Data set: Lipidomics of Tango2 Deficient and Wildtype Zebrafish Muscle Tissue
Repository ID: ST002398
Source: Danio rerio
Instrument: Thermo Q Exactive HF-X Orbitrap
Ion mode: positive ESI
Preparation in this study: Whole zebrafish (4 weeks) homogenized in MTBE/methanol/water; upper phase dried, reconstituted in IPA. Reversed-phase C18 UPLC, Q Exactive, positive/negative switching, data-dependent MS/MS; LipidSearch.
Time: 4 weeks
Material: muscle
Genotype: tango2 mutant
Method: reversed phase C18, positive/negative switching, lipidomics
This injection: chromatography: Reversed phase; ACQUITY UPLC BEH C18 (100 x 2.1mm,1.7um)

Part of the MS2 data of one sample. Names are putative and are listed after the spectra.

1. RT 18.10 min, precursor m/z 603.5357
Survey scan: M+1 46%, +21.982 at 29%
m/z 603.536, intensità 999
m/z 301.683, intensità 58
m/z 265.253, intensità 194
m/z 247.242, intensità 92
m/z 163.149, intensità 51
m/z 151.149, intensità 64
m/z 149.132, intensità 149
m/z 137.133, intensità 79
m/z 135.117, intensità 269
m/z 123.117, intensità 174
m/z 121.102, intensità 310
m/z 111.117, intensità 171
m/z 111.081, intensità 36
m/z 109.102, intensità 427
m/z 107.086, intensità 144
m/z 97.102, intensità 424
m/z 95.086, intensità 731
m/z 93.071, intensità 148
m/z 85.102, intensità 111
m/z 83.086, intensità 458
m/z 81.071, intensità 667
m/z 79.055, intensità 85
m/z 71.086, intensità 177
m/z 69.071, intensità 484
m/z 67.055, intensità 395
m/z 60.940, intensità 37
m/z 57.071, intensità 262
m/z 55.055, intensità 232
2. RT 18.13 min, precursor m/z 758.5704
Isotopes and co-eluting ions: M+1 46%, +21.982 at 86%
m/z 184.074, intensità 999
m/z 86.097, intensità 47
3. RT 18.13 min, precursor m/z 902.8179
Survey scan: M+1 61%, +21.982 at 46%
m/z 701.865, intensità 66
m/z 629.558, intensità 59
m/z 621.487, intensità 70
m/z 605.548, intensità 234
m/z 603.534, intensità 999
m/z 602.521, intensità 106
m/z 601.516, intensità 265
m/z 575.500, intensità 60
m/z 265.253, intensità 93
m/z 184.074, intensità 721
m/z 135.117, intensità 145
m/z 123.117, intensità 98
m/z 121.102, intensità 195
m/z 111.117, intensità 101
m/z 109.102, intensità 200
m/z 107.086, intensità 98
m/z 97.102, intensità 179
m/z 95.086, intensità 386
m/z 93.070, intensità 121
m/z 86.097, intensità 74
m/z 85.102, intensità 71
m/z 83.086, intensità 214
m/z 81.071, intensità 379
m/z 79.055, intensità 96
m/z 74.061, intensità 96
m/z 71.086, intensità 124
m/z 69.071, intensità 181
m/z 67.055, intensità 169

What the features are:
1 (603.5357): Composition C39H71O4+; not identified further. (p = 1.00).
Peak formulas, by exact mass: 55.055: C4H7+; 57.071: C4H9+; 67.055: C5H7+; 69.071: C5H9+; 71.086: C5H11+; 79.055: C6H7+; 81.071: C6H9+; 83.086: C6H11+; 85.102: C6H13+; 93.071: C7H9+; 95.086: C7H11+; 97.102: C7H13+; 107.086: C8H11+; 109.102: C8H13+; 111.081: C7H11O+; 111.117: C8H15+; 121.102: C9H13+; 123.117: C9H15+; 135.117: C10H15+; 137.133: C10H17+; 149.132: C11H17+; 151.149: C11H19+; 163.149: C12H19+; 247.242: C18H31+; 265.253: C18H33O+; 603.536: C39H71O4+ precursor
2 (758.5704): [M+H]+ of PC 34:2, C42H80NO8P.
Peak formulas, by exact mass: 86.097: C5H12N+; 184.074: C5H15NO4P+
3 (902.8179): Lipid: TG 54:3 (C57H104O6, [M+NH4]+). Only the total of carbons and double bonds is known.
Peak formulas, by exact mass: 67.055: C5H7+; 69.071: C5H9+; 71.086: C5H11+; 74.061: C3H8NO+; 79.055: C6H7+; 81.071: C6H9+; 83.086: C6H11+; 85.102: C6H13+; 93.070: C7H9+; 95.086: C7H11+; 97.102: C7H13+; 107.086: C8H11+; 109.102: C8H13+; 111.117: C8H15+; 121.102: C9H13+; 123.117: C9H15+; 135.117: C10H15+; 265.253: C18H33O+
